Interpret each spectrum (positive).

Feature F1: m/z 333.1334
157.1009  21 C12H13+; 159.1165  16 C12H15+; 171.1165  20 C13H15+; 173.0959  24 C12H13O+; 185.0959  30 C13H13O+; 185.1322  16 C14H17+; 187.1116  17 C13H15O+; 189.0907  16 C12H13O2+; 199.0751  23 C13H11O2+; 199.1116  28 C14H15O+; 213.0907  47 C14H13O2+; 213.1270  25 C15H17O+; 215.1062  20 C14H15O2+; 217.0858  19 C13H13O3+; 217.1221  19 C14H17O2+; 227.1065  37 C15H15O2+; 227.1427  22 C16H19O+; 229.1221  21 C15H17O2+; 231.1014  22 C14H15O3+; 241.0855  24 C15H13O3+ (C3H8O3 lost); 241.1221  30 C16H17O2+ (C2H4O4 lost); 245.1169  30 C15H17O3+ (C3H4O3 lost); 255.1013  38 C16H15O3+ (C2H6O3 lost); 255.1376  25 C17H19O2+ (CH2O4 lost); 259.0960  18 C15H15O4+ (C3H6O2 lost); 259.1327  31 C16H19O3+ (C2H2O3 lost); 269.1171  18 C17H17O3+ (CH2O2 + H2O lost); 273.0753  17 C15H13O5+ (C3H8O lost); 273.1117  54 C16H17O4+ (C2H4O2 lost); 273.1481  29; 287.1274  34 C17H19O4+ (CH2O2 lost); 287.1639  32; 301.1190  19; 315.1224  28 C18H19O5+ (H2O lost); 315.1588  32; 333.1327  100 precursor
Call: The ion is C18H21O6+. (p = 0.99). RT = 367 s

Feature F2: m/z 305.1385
131.0853  20 C10H11+; 143.0853  24 C11H11+; 145.1010  20 C11H13+; 157.1010  34 C12H13+; 159.0802  18 C11H11O+; 161.0958  19 C11H13O+; 171.0802  25 C12H11O+; 171.1165  24 C13H15+; 173.0960  24 C12H13O+; 185.0958  38 C13H13O+; 187.1116  19 C13H15O+; 189.0909  22 C12H13O2+; 199.0753  26 C13H11O2+; 199.1115  43 C14H15O+; 201.0906  18 C13H13O2+; 203.0701  17 C12H11O3+; 203.1064  29 C13H15O2+; 213.0907  29 C14H13O2+ (C3H8O3 lost); 213.1272  17 C15H17O+ (C2H4O4 lost); 217.0857  30 C13H13O3+ (C4H8O2 lost); 217.1221  38 C14H17O2+ (C3H4O3 lost); 227.0701  22 C14H11O3+ (C3H10O2 lost); 227.1063  33 C15H15O2+ (C2H6O3 lost); 231.1013  37 C14H15O3+ (C3H6O2 lost); 231.1378  22 C15H19O2+ (C2H2O3 lost); 245.0804  43 C14H13O4+ (C3H8O lost); 245.1169  59 C15H17O3+ (C2H4O2 lost); 245.1535  21; 259.0963  22 C15H15O4+ (C2H6O lost); 259.1326  34 C16H19O3+ (CH2O2 lost); 259.1690  16; 273.0870  27; 273.1119  22 C16H17O4+ (CH4O lost); 287.1277  24 C17H19O4+ (H2O lost); 287.1638  18; 305.1380  100 precursor
Call: The ion is C17H21O5+. (p = 1.00). RT = 367 s

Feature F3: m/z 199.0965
55.0177  13 C3H3O+; 57.0334  11 C3H5O+; 79.0540  5 C6H7+; 83.0852  8 C6H11+; 93.0697  18 C7H9+; 111.0439  9 C6H7O2+ (C4H8O2 lost); 111.0802  21 C7H11O+ (C3H4O3 lost); 115.0388  4 C5H7O3+ (C5H8O lost); 121.0646  8 C8H9O+ (C2H6O3 lost); 139.0753  100 C8H11O2+ (C2H4O2 lost); 163.1117  6; 167.0702  38 C9H11O3+ (CH4O lost)
Call: The ion is C10H15O4+. (p = 1.00). RT = 371 s

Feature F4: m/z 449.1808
251.1066  8 C17H15O2+; 255.1019  7 C16H15O3+; 255.1381  7 C17H19O2+; 269.1172  8 C17H17O3+; 283.0964  9 C17H15O4+; 283.1328  9 C18H19O3+; 297.1126  8 C18H17O4+; 297.1485  7 C19H21O3+; 311.1276  13 C19H19O4+; 325.1072  10; 325.1433  12 C20H21O4+; 329.1379  11 C19H21O5+; 339.1229  13 C20H19O5+; 339.1595  8 C21H23O4+; 343.1177  9 C19H19O6+; 343.1537  15 C20H23O5+; 353.1386  11 C21H21O5+ (C2H8O4 lost); 357.1336  11 C20H21O6+ (C3H8O3 lost); 371.1132  9; 371.1490  22 C21H23O6+ (C2H6O3 lost); 371.1844  10 C22H27O5+ (CH2O4 lost); 375.1442  9 C20H23O7+ (C3H6O2 lost); 385.1303  7; 385.1652  11; 389.1235  8 C20H21O8+ (C3H8O lost); 389.1599  17 C21H25O7+ (C2H4O2 lost); 399.1441  13 C22H23O7+ (CH6O2 lost); 403.1763  12; 413.1602  9; 413.1959  11; 417.1187  11; 417.1566  18; 431.1332  10; 431.1703  28 C23H27O8+ (H2O lost); 431.2067  16; 449.1802  100 precursor
Call: The ion is C23H29O9+. (p = 0.98). RT = 369 s

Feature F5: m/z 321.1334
119.0853  9 C9H11+; 147.0801  9 C10H11O+; 149.0594  15 C9H9O2+; 157.1010  10 C12H13+; 161.0959  10 C11H13O+; 173.0958  10 C12H13O+; 175.0388  13 C10H7O3+; 175.0751  15 C11H11O2+; 175.1115  9 C12H15O+; 185.0960  9 C13H13O+; 189.0544  17 C11H9O3+; 189.0907  14 C12H13O2+; 199.1115  10 C14H15O+; 203.0701  16 C12H11O3+; 203.1065  16 C13H15O2+; 217.0493  47 C12H9O4+; 217.0858  16 C13H13O3+; 217.1221  18 C14H17O2+; 227.1063  9 C15H15O2+ (C2H6O4 lost); 231.0648  20 C13H11O4+ (C4H10O2 lost); 231.1014  17 C14H15O3+ (C3H6O3 lost); 235.0599  33 C12H11O5+ (C5H10O lost); 245.0806  10 C14H13O4+ (C3H8O2 lost); 245.1169  20 C15H17O3+ (C2H4O3 lost); 249.0755  12 C13H13O5+ (C4H8O lost); 259.0599  100 C14H11O5+ (C3H10O lost); 259.1327  10 C16H19O3+ (CH2O3 lost); 263.0910  16 C14H15O5+ (C3H6O lost); 263.1275  20 C15H19O4+ (C2H2O2 lost); 273.1119  9 C16H17O4+ (CH4O2 lost); 277.0705  42 C14H13O6+ (C3H8 lost); 277.1432  9 C16H21O4+ (CO2 lost); 291.0860  54 C15H15O6+ (C2H6 lost); 291.1225  11 C16H19O5+ (CH2O lost); 305.1380  15; 309.0966  10
Call: The ion is C17H21O6+. (p = 0.99). RT = 370 s

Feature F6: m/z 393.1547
201.0908  13 C13H13O2+; 213.0907  13 C14H13O2+; 215.1064  18 C14H15O2+; 227.1065  20 C15H15O2+; 229.1221  15 C15H17O2+; 231.1011  15 C14H15O3+; 241.0854  14 C15H13O3+; 241.1220  14 C16H17O2+; 255.1012  19 C16H15O3+; 259.0962  13 C15H15O4+; 259.1323  14 C16H19O3+; 269.1170  19 C17H17O3+; 271.1325  13 C17H19O3+; 273.1118  20 C16H17O4+; 273.1482  12 C17H21O3+; 283.0961  15 C17H15O4+; 287.0908  12 C16H15O5+; 287.1274  22 C17H19O4+; 297.1120  16 C18H17O4+ (C2H8O4 lost); 297.1485  14 C19H21O3+ (CH4O5 lost); 301.1068  17 C17H17O5+ (C3H8O3 lost); 301.1431  16 C18H21O4+ (C2H4O4 lost); 315.1223  30 C18H19O5+ (C2H6O3 lost); 315.1587  18 C19H23O4+ (CH2O4 lost); 319.1168  12 C17H19O6+ (C3H6O2 lost); 329.1381  21 C19H21O5+ (CH2O2 + H2O lost); 329.1747  12; 333.1328  30 C18H21O6+ (C2H4O2 lost); 343.1175  16 C19H19O6+ (CH6O2 lost); 347.1486  21 C19H23O6+ (CH2O2 lost); 357.1690  12; 361.1280  25 C19H21O7+ (CH4O lost); 361.1649  13; 375.1435  28 C20H23O7+ (H2O lost); 375.1805  22; 393.1527  100 precursor
Call: The ion is C20H25O8+. (p = 1.00). RT = 366 s

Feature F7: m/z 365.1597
147.0802  17 C10H11O+; 171.1166  17 C13H15+; 173.0960  22 C12H13O+; 185.0959  22 C13H13O+; 187.1116  17 C13H15O+; 189.0908  20 C12H13O2+; 199.1117  24 C14H15O+; 201.0909  17 C13H13O2+; 203.1066  22 C13H15O2+; 213.0909  23 C14H13O2+; 215.1064  17 C14H15O2+; 217.0858  23 C13H13O3+; 217.1222  23 C14H17O2+; 227.1066  31 C15H15O2+; 231.1014  29 C14H15O3+; 241.1222  28 C16H17O2+; 245.0808  24 C14H13O4+; 245.1170  31 C15H17O3+; 255.1015  20 C16H15O3+; 259.0964  26 C15H15O4+; 259.1328  39 C16H19O3+; 269.1172  24 C17H17O3+ (C2H8O4 lost); 273.1121  31 C16H17O4+ (C3H8O3 lost); 287.0910  24 C16H15O5+ (C3H10O2 lost); 287.1276  48 C17H19O4+ (C2H6O3 lost); 291.1223  22 C16H19O5+ (C3H6O2 lost); 301.1434  24 C18H21O4+ (CH2O2 + H2O lost); 305.1018  18 C16H17O6+ (C3H8O lost); 305.1382  43 C17H21O5+ (C2H4O2 lost); 315.1226  25 C18H19O5+ (CH6O2 lost); 319.1538  40 C18H23O5+ (CH2O2 lost); 329.1381  23 C19H21O5+ (2 H2O lost); 333.0963  18; 333.1333  35 C18H21O6+ (CH4O lost); 347.1490  48 C19H23O6+ (H2O lost); 365.1595  100 precursor
Call: The ion is C19H25O7+. (p = 1.00). RT = 372 s

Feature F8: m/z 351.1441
145.1009  18 C11H13+; 157.1010  25 C12H13+; 159.0802  22 C11H11O+; 161.0958  20 C11H13O+; 171.0802  18 C12H11O+; 171.1167  19 C13H15+; 173.0958  24 C12H13O+; 175.0752  23 C11H11O2+; 185.0958  31 C13H13O+; 187.1116  23 C13H15O+; 189.0908  27 C12H13O2+; 199.0750  21 C13H11O2+; 199.1115  20 C14H15O+; 203.1065  33 C13H15O2+; 213.0907  32 C14H13O2+; 217.0857  30 C13H13O3+; 217.1221  23 C14H17O2+; 227.1064  33 C15H15O2+; 231.1013  49 C14H15O3+; 241.0855  18 C15H13O3+; 245.0805  22 C14H13O4+; 245.1170  50 C15H17O3+; 255.1013  21 C16H15O3+ (C2H8O4 lost); 259.0961  36 C15H15O4+ (C3H8O3 lost); 259.1326  28 C16H19O3+ (C2H4O4 lost); 273.1119  51 C16H17O4+ (C2H6O3 lost); 273.1483  26 C17H21O3+ (CH2O4 lost); 277.1068  22 C15H17O5+ (C3H6O2 lost); 287.1274  21 C17H19O4+ (CH2O2 + H2O lost); 291.1223  47 C16H19O5+ (C2H4O2 lost); 301.1068  22 C17H17O5+ (CH6O2 lost); 305.1380  36 C17H21O5+ (CH2O2 lost); 319.1169  37 C17H19O6+ (CH4O lost); 333.1330  35 C18H21O6+ (H2O lost); 333.1694  31; 351.1430  100 precursor
Call: The ion is C18H23O7+. (p = 1.00). RT = 367 s

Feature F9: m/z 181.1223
55.0178  6 C3H3O+; 55.0542  9 C4H7+; 57.0335  100 C3H5O+; 67.0541  7 C5H7+; 75.0439  7 C3H7O2+; 79.0541  51 C6H7+; 81.0697  26 C6H9+; 85.0646  5 C5H9O+ (C6H8O lost); 91.0541  11 C7H7+ (C4H10O2 lost); 93.0697  37 C7H9+ (C4H8O2 lost); 95.0490  7 C6H7O+ (C5H10O lost); 95.0854  5 C7H11+ (C4H6O2 lost); 97.0646  6 C6H9O+ (C5H8O lost); 105.0698  18 C8H9+ (C3H8O2 lost); 107.0490  4 C7H7O+ (C4H10O lost); 107.0854  35 C8H11+ (C3H6O2 lost); 109.0647  46 C7H9O+ (C4H8O lost); 117.0697  7 C9H9+ (C2H8O2 lost); 119.0854  13 C9H11+ (C2H6O2 lost); 121.0647  19 C8H9O+ (C3H8O lost); 121.1010  46 C9H13+ (C2H4O2 lost); 123.0803  7 C8H11O+ (C3H6O lost); 135.0804  6 C9H11O+ (C2H6O lost); 135.1167  28 C10H15+ (CH2O2 lost); 139.0753  5 C8H11O2+ (C3H6 lost); 145.1010  26 C11H13+ (2 H2O lost); 163.1116  66 C11H15O+ (H2O lost); 181.1221  26 precursor
Call: The ion is C11H17O2+. (p = 1.00). RT = 371 s

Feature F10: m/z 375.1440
159.0802  10 C11H11O+; 199.1116  10 C14H15O+; 209.0959  14 C15H13O+; 211.1115  11 C15H15O+; 213.0908  15 C14H13O2+; 223.1115  12 C16H15O+; 225.1273  11 C16H17O+; 227.1065  23 C15H15O2+; 229.1221  10 C15H17O2+; 237.1270  11 C17H17O+; 241.0856  12 C15H13O3+; 241.1221  20 C16H17O2+; 251.1066  11 C17H15O2+; 255.1013  20 C16H15O3+; 255.1377  16 C17H19O2+; 269.1171  29 C17H17O3+; 269.1534  16 C18H21O2+; 283.0961  14 C17H15O4+ (C3H8O3 lost); 283.1328  19 C18H19O3+ (C2H4O4 lost); 287.1277  17 C17H19O4+ (C3H4O3 lost); 297.1119  23 C18H17O4+ (C2H6O3 lost); 297.1483  19 C19H21O3+ (CH2O4 lost); 301.1068  11 C17H17O5+ (C3H6O2 lost); 301.1433  17 C18H21O4+ (C2H2O3 lost); 311.1278  14 C19H19O4+ (CH2O2 + H2O lost); 311.1638  13; 315.1226  33 C18H19O5+ (C2H4O2 lost); 315.1589  23; 329.1382  28 C19H21O5+ (CH2O2 lost); 329.1744  16; 343.1179  19 C19H19O6+ (CH4O lost); 343.1553  11; 347.1490  11 C19H23O6+ (CO lost); 357.1331  24 C20H21O6+ (H2O lost); 357.1697  27; 375.1437  100 precursor
Call: The ion is C20H23O7+. (p = 1.00). RT = 369 s

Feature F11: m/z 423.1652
109.0646  14 C7H9O+; 215.1064  14 C14H15O2+; 225.0909  15 C15H13O2+; 227.1065  17 C15H15O2+; 229.0858  19 C14H13O3+; 239.1065  17 C16H15O2+; 243.1013  20 C15H15O3+; 245.1173  16 C15H17O3+; 253.1222  15 C17H17O2+; 257.1171  22 C16H17O3+; 267.1015  17; 271.0965  20 C16H15O4+; 271.1326  16 C17H19O3+; 285.1119  31 C17H17O4+; 299.1278  27 C18H19O4+; 303.1226  20 C17H19O5+; 313.1069  24 C18H17O5+; 313.1433  19 C19H21O4+; 317.1018  14 C17H17O6+; 317.1382  26 C18H21O5+; 327.1225  24 C19H19O5+ (C2H8O4 lost); 331.1174  27 C18H19O6+ (C3H8O3 lost); 331.1541  14 C19H23O5+ (C2H4O4 lost); 345.1330  36 C19H21O6+ (C2H6O3 lost); 345.1698  17 C20H25O5+ (CH2O4 lost); 349.1284  18 C18H21O7+ (C3H6O2 lost); 355.1179  16 C20H19O6+ (CH8O3 lost); 359.1493  19 C20H23O6+ (CH2O2 + H2O lost); 363.1441  25 C19H23O7+ (C2H4O2 lost); 373.1285  27 C20H21O7+ (CH6O2 lost); 373.1652  18; 377.1593  22 C20H25O7+ (CH2O2 lost); 391.1398  29; 405.1544  32 C21H25O8+ (H2O lost); 405.1914  16; 423.1644  100 precursor
Call: The ion is C21H27O9+. (p = 1.00). RT = 369 s

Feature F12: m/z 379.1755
173.0959  24 C12H13O+; 185.0958  22 C13H13O+; 199.0753  23 C13H11O2+; 213.0908  25 C14H13O2+; 227.1065  32 C15H15O2+; 229.1221  22 C15H17O2+; 231.1014  29 C14H15O3+; 241.0858  26; 241.1222  30 C16H17O2+; 245.1169  27 C15H17O3+; 255.1013  31; 255.1377  35 C17H19O2+; 259.0963  36 C15H15O4+; 259.1325  23 C16H19O3+; 269.1169  25 C17H17O3+; 273.1119  42 C16H17O4+; 273.1481  26 C17H21O3+; 283.1326  28 C18H19O3+ (C2H8O4 lost); 287.0912  27; 287.1277  31 C17H19O4+ (C3H8O3 lost); 301.1067  38 C17H17O5+ (C3H10O2 lost); 301.1435  35 C18H21O4+ (C2H6O3 lost); 305.1378  22 C17H21O5+ (C3H6O2 lost); 315.1591  29 C19H23O4+ (CH2O2 + H2O lost); 319.1172  46 C17H19O6+ (C3H8O lost); 319.1539  29 C18H23O5+ (C2H4O2 lost); 329.1019  24; 329.1382  34 C19H21O5+ (CH6O2 lost); 333.1331  28 C18H21O6+ (C2H6O lost); 333.1698  27 C19H25O5+ (CH2O2 lost); 343.1540  26 C20H23O5+ (2 H2O lost); 347.1124  28; 347.1495  28; 361.1277  27; 361.1646  49 C20H25O6+ (H2O lost); 379.1755  100 precursor
Call: Likely formula C20H26O7 ([M+H]+, ion C20H27O7+). (p = 0.90). RT = 367 s

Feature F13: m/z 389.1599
213.0906  12 C14H13O2+; 215.1067  11 C14H15O2+; 223.1113  12 C16H15O+; 227.1063  12 C15H15O2+; 237.1273  10 C17H17O+; 241.0855  12 C15H13O3+; 241.1219  13 C16H17O2+; 251.1066  13 C17H15O2+; 251.1432  10 C18H19O+; 255.1015  17 C16H15O3+; 255.1375  14 C17H19O2+; 257.1173  10 C16H17O3+; 265.1219  14 C18H17O2+; 269.1169  24 C17H17O3+; 269.1532  10 C18H21O2+; 283.0961  12 C17H15O4+; 283.1327  23 C18H19O3+; 293.1168  11 C19H17O3+ (C2H8O4 lost); 297.1121  17 C18H17O4+ (C3H8O3 lost); 297.1485  14 C19H21O3+ (C2H4O4 lost); 301.1432  14 C18H21O4+ (C3H4O3 lost); 311.0912  10 C18H15O5+ (C3H10O2 lost); 311.1276  22 C19H19O4+ (C2H6O3 lost); 311.1637  11 C20H23O3+ (CH2O4 lost); 315.1224  14 C18H19O5+ (C3H6O2 lost); 315.1591  12 C19H23O4+ (C2H2O3 lost); 325.1432  18 C20H21O4+ (CH2O2 + H2O lost); 329.1016  15 C18H17O6+ (C3H8O lost); 329.1382  29 C19H21O5+ (C2H4O2 lost); 329.1746  11; 343.1538  23 C20H23O5+ (CH2O2 lost); 357.1338  18; 357.1707  10; 371.1488  31 C21H23O6+ (H2O lost); 371.1855  17; 389.1593  100 precursor
Call: The ion is C21H25O7+. (p = 1.00). RT = 368 s

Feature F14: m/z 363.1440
171.1166  16 C13H15+; 173.0957  16 C12H13O+; 185.0957  16 C13H13O+; 187.1115  17 C13H15O+; 197.0957  17 C14H13O+; 199.1115  15 C14H15O+; 201.0907  22 C13H13O2+; 215.1064  24 C14H15O2+; 225.0908  20 C15H13O2+; 225.1269  15 C16H17O+; 227.1064  16 C15H15O2+; 229.0856  18 C14H13O3+; 229.1219  22 C15H17O2+; 243.1013  32 C15H15O3+; 243.1376  20 C16H19O2+; 257.0804  15 C15H13O4+; 257.1169  29 C16H17O3+; 257.1534  17 C17H21O2+; 271.0964  21 C16H15O4+ (C3H8O3 lost); 271.1326  29 C17H19O3+ (C2H4O4 lost); 275.1272  18 C16H19O4+ (C3H4O3 lost); 285.1119  35 C17H17O4+ (C2H6O3 lost); 285.1484  24 C18H21O3+ (CH2O4 lost); 289.1066  20 C16H17O5+ (C3H6O2 lost); 289.1431  16 C17H21O4+ (C2H2O3 lost); 299.1276  18 C18H19O4+ (CH2O2 + H2O lost); 299.1643  18; 303.1223  43 C17H19O5+ (C2H4O2 lost); 303.1590  20; 317.1379  31 C18H21O5+ (CH2O2 lost); 317.1747  20; 331.1175  26 C18H19O6+ (CH4O lost); 331.1540  19; 345.1331  29 C19H21O6+ (H2O lost); 345.1696  29; 363.1431  100 precursor
Call: The ion is C19H23O7+. (p = 1.00). RT = 374 s

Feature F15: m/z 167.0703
55.0178  28 C3H3O+; 55.0541  7 C4H7+; 79.0540  9 C6H7+ (C3H4O3 lost); 83.0489  7 C5H7O+ (C4H4O2 lost); 83.0853  10 C6H11+ (C3O3 lost); 91.0540  7 C7H7+ (C2H4O3 lost); 93.0697  21 C7H9+ (C2H2O3 lost); 95.0489  7 C6H7O+ (C3H4O2 lost); 97.0646  5 C6H9O+ (C3H2O2 lost); 111.0439  33 C6H7O2+ (C3H4O lost); 111.0803  19 C7H11O+ (C2O2 lost); 121.0646  16 C8H9O+ (CH2O2 lost); 129.0545  9 C6H9O3+ (C3H2 lost); 139.0753  100 C8H11O2+ (CO lost); 167.0703  27 precursor
Call: The ion is C9H11O3+. (p = 1.00). RT = 370 s

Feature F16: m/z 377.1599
187.1114  13 C13H15O+; 197.0958  12 C14H13O+; 201.0906  13 C13H13O2+; 211.1115  18 C15H15O+; 215.1064  17 C14H15O2+; 225.0909  14 C15H13O2+; 225.1271  13 C16H17O+; 227.1064  14 C15H15O2+; 229.0855  16 C14H13O3+; 229.1221  16 C15H17O2+; 239.1065  19 C16H15O2+; 243.1014  18 C15H15O3+; 243.1378  18 C16H19O2+; 253.1220  17 C17H17O2+; 257.1168  29 C16H17O3+; 271.0963  18 C16H15O4+; 271.1327  26 C17H19O3+; 281.1170  14 C18H17O3+ (C2H8O4 lost); 285.1116  21 C17H17O4+ (C3H8O3 lost); 285.1484  15 C18H21O3+ (C2H4O4 lost); 289.1429  12 C17H21O4+ (C3H4O3 lost); 299.0909  13 C17H15O5+ (C3H10O2 lost); 299.1276  33 C18H19O4+ (C2H6O3 lost); 303.1222  15 C17H19O5+ (C3H6O2 lost); 313.1432  19 C19H21O4+ (CH2O2 + H2O lost); 317.1020  14 C17H17O6+ (C3H8O lost); 317.1383  31 C18H21O5+ (C2H4O2 lost); 327.1223  14 C19H19O5+ (CH6O2 lost); 331.1172  12 C18H19O6+ (C2H6O lost); 331.1538  34 C19H23O5+ (CH2O2 lost); 341.1383  14 C20H21O5+ (2 H2O lost); 345.0967  14; 345.1336  24 C19H21O6+ (CH4O lost); 359.1489  36 C20H23O6+ (H2O lost); 359.1853  14; 377.1593  100 precursor
Call: The ion is C20H25O7+. (p = 1.00). RT = 367 s

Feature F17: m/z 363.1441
171.1165  16 C13H15+; 173.0958  16 C12H13O+; 187.1116  18 C13H15O+; 197.0959  21 C14H13O+; 201.0908  22 C13H13O2+; 203.1065  17 C13H15O2+; 211.1114  22 C15H15O+; 215.1063  35 C14H15O2+; 225.0907  24 C15H13O2+; 229.0854  18 C14H13O3+; 229.1220  27 C15H17O2+; 239.1062  26 C16H15O2+; 243.1013  38 C15H15O3+; 243.1378  22 C16H19O2+; 257.1169  43 C16H17O3+; 267.1014  16 C17H15O3+ (C2H8O4 lost); 271.0961  27 C16H15O4+ (C3H8O3 lost); 271.1324  27 C17H19O3+ (C2H4O4 lost); 275.1272  22 C16H19O4+ (C3H4O3 lost); 285.1118  42 C17H17O4+ (C2H6O3 lost); 285.1481  26 C18H21O3+ (CH2O4 lost); 289.1064  17 C16H17O5+ (C3H6O2 lost); 289.1431  18 C17H21O4+ (C2H2O3 lost); 299.1278  28 C18H19O4+ (CH2O2 + H2O lost); 299.1640  19; 303.1224  46 C17H19O5+ (C2H4O2 lost); 303.1591  16; 313.1069  16 C18H17O5+ (CH6O2 lost); 317.1381  35 C18H21O5+ (CH2O2 lost); 317.1746  19; 327.1592  19; 331.1167  27 C18H19O6+ (CH4O lost); 331.1539  20; 345.1331  28 C19H21O6+ (H2O lost); 345.1695  45; 363.1433  100 precursor
Call: Likely formula C19H22O7 ([M+H]+, ion C19H23O7+). (p = 0.92). RT = 368 s

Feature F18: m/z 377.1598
157.1009  13 C12H13+; 173.0958  12 C12H13O+; 197.0959  12 C14H13O+; 201.0910  14 C13H13O2+; 211.1115  17 C15H15O+; 213.0908  13 C14H13O2+; 215.1064  17 C14H15O2+; 225.0907  13 C15H13O2+; 225.1270  13 C16H17O+; 229.0856  13 C14H13O3+; 229.1219  21 C15H17O2+; 239.1064  18 C16H15O2+; 243.1014  18 C15H15O3+; 243.1377  13 C16H19O2+; 253.1222  16 C17H17O2+; 257.1169  20 C16H17O3+; 271.0963  16 C16H15O4+; 271.1327  26 C17H19O3+; 281.1171  13 C18H17O3+ (C2H8O4 lost); 285.1118  21 C17H17O4+ (C3H8O3 lost); 285.1482  15 C18H21O3+ (C2H4O4 lost); 299.0911  13 C17H15O5+ (C3H10O2 lost); 299.1276  34 C18H19O4+ (C2H6O3 lost); 299.1639  15 C19H23O3+ (CH2O4 lost); 303.1224  14 C17H19O5+ (C3H6O2 lost); 303.1590  12 C18H23O4+ (C2H2O3 lost); 313.1432  15 C19H21O4+ (CH2O2 + H2O lost); 317.1018  14 C17H17O6+ (C3H8O lost); 317.1383  35 C18H21O5+ (C2H4O2 lost); 327.1224  13 C19H19O5+ (CH6O2 lost); 331.1537  28 C19H23O5+ (CH2O2 lost); 345.1337  21 C19H21O6+ (CH4O lost); 359.1118  12; 359.1488  31 C20H23O6+ (H2O lost); 359.1852  14; 377.1591  100 precursor
Call: The ion is C20H25O7+. (p = 1.00). RT = 374 s

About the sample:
Instrument: Orbitrap Fusion Lumos
Material: marine dissolved organic matter
Method: positive mode, MS2, Orbitrap Fusion Lumos
Data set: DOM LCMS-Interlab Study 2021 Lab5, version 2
